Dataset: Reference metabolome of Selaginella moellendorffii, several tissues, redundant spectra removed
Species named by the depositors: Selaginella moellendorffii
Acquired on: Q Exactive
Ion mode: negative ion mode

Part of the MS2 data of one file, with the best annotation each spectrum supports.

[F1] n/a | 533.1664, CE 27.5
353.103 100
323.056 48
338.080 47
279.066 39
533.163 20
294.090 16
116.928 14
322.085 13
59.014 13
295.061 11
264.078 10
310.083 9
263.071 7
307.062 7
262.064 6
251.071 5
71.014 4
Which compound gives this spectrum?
C26H29O12-; most likely C26H30O12 as [M-H]-. No structure assigned. (p = 0.95).
Annotated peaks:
59.014: C2H3O2-
71.014: C3H3O2-
263.071: C17H11O3-
279.066: C17H11O4-
294.090: C18H14O4-•
295.061: C17H11O5-
307.062: C18H11O5-
322.085: C19H14O5-•
323.056: C18H11O6-
338.080: C19H14O6-•
353.103: C20H17O6-
533.163: C26H29O12- precursor

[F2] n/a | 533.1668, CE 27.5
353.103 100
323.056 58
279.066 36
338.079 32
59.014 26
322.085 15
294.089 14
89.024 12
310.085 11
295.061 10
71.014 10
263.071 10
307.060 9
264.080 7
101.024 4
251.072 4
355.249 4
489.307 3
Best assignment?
C26H29O12-; most likely C26H30O12 as [M-H]-. No structure assigned. (p = 0.96).
Annotated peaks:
59.014: C2H3O2-
71.014: C3H3O2-
89.024: C3H5O3-
101.024: C4H5O3-
263.071: C17H11O3-
279.066: C17H11O4-
294.089: C18H14O4-•
295.061: C17H11O5-
310.085: C18H14O5-•
322.085: C19H14O5-•
323.056: C18H11O6-
353.103: C20H17O6-

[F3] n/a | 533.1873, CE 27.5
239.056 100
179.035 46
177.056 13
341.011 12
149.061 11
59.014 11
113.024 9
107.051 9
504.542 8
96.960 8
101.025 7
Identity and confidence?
Tentative composition C23H33O14-. (p = 0.78).
Annotated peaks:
59.014: C2H3O2-
101.025: C4H5O3-
107.051: C7H7O-
113.024: C5H5O3-
149.061: C9H9O2-
177.056: C10H9O3-
179.035: C9H7O4-
239.056: C11H11O6-

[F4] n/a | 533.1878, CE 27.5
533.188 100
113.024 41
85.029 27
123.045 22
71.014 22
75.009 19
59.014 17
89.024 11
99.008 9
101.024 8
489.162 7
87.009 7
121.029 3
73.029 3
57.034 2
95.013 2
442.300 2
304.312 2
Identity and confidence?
The ion is C23H33O14-. (p = 0.99).
Annotated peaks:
57.034: C3H5O-
59.014: C2H3O2-
71.014: C3H3O2-
73.029: C3H5O2-
75.009: C2H3O3-
85.029: C4H5O2-
87.009: C3H3O3-
89.024: C3H5O3-
95.013: C5H3O2-
99.008: C4H3O3-
101.024: C4H5O3-
113.024: C5H5O3-
121.029: C7H5O2-
123.045: C7H7O2-
489.162: C21H29O13-
533.188: C23H33O14- precursor

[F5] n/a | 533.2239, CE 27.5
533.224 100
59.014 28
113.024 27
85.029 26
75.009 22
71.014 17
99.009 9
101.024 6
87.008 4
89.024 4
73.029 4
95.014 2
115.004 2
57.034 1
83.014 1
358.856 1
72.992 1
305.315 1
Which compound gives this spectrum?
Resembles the [M+HCOO]- spectrum of Salvionoside B (CC1=CC(=O)CC(C)(C)C1C=CC(C)OC1OC(CO)C(O)C(O)C1OC1OCC(O)(CO)C1O, m/z 547.2396); the precursor differs by -CH2. Likely C23H36O11, observed as [M+HCOO]-. Likely change: one CH2 fewer (demethylated form or lower homolog). The link is tentative.
Annotated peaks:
57.034: C3H5O-
59.014: C2H3O2-
71.014: C3H3O2-
72.992: C2HO3-
73.029: C3H5O2-
75.009: C2H3O3-
83.014: C4H3O2-
85.029: C4H5O2-
87.008: C3H3O3-
89.024: C3H5O3-
95.014: C5H3O2-
99.009: C4H3O3-
101.024: C4H5O3-
113.024: C5H5O3-
533.224: C24H37O13- precursor

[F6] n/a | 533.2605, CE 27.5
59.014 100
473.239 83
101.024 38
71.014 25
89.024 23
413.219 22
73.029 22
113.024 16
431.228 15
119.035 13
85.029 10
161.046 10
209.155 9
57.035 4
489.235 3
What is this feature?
The ion is C25H41O12-. (p = 1.00).
Annotated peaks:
59.014: C2H3O2-
71.014: C3H3O2-
73.029: C3H5O2-
85.029: C4H5O2-
89.024: C3H5O3-
101.024: C4H5O3-
113.024: C5H5O3-
119.035: C4H7O4-
161.046: C6H9O5-
209.155: C13H21O2-
413.219: C21H33O8-
431.228: C21H35O9-
473.239: C23H37O10-

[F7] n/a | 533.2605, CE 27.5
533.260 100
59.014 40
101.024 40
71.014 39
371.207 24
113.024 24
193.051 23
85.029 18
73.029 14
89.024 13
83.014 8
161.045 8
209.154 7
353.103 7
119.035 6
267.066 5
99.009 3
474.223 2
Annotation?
C25H41O12-; most likely C25H42O12 as [M-H]-. No structure assigned. (p = 0.95).
Annotated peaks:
59.014: C2H3O2-
71.014: C3H3O2-
73.029: C3H5O2-
83.014: C4H3O2-
85.029: C4H5O2-
89.024: C3H5O3-
99.009: C4H3O3-
101.024: C4H5O3-
113.024: C5H5O3-
119.035: C4H7O4-
161.045: C6H9O5-
193.051: C10H9O4-
209.154: C13H21O2-
533.260: C25H41O12- precursor

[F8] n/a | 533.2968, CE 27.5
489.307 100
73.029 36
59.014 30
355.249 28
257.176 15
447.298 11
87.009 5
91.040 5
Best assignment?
The ion is C26H45O11-. (p = 0.95).
Annotated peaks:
59.014: C2H3O2-
73.029: C3H5O2-
87.009: C3H3O3-
91.040: C3H7O3-
257.176: C14H25O4-
355.249: C20H35O5-
447.298: C23H43O8-
489.307: C25H45O9-

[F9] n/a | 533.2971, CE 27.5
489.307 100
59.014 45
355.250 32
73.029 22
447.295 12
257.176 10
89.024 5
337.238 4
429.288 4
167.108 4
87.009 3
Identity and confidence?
The ion is C26H45O11-. (p = 0.95).
Annotated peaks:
59.014: C2H3O2-
73.029: C3H5O2-
89.024: C3H5O3-
257.176: C14H25O4-
337.238: C20H33O4-
355.250: C20H35O5-
429.288: C23H41O7-
489.307: C25H45O9-

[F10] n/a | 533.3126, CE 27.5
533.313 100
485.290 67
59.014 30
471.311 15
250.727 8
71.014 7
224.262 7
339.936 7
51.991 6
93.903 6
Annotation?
C30H45O8-; most likely C30H46O8 as [M-H]-. No structure assigned. (p = 0.94).
Chance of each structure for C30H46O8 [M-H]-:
CC1(CO)CC(O)C2(C(=O)O)CCC34CC3(C=CC3C5(C)C(O)C(O)C(O)C(C)(CO)C5CCC34C)C2C1 (23%)
CC1CCC2(C(=O)O)CCC3(C)C(=CCC4C5(C)CC(O)C(O)C(CO)(C(=O)O)C5CCC43C)C2C1(C)O (5%)
CC1(CO)CC(O)C2(C(=O)O)CCC34CC3(C=CC3C5(C)CC(O)C(O)C(CO)(CO)C5CCC34C)C2C1 (3%)
not listed (69%)
Annotated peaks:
59.014: C2H3O2-
71.014: C3H3O2-
471.311: C29H43O5-
485.290: C29H41O6-
533.313: C30H45O8- precursor

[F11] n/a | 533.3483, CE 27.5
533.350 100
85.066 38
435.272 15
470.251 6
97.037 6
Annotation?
The ion is C31H49O7-. (p = 0.97).
Annotated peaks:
85.066: C5H9O-
533.350: C31H49O7- precursor

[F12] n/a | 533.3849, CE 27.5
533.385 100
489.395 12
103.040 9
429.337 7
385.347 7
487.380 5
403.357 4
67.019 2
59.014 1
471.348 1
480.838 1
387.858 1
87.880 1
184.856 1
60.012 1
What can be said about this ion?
The ion is C32H53O6-. (p = 0.98).
Annotated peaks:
59.014: C2H3O2-
67.019: C4H3O-
103.040: C4H7O3-
385.347: C27H45O-
429.337: C28H45O3-
471.348: C30H47O4-
487.380: C31H51O4-
489.395: C31H53O4-
533.385: C32H53O6- precursor
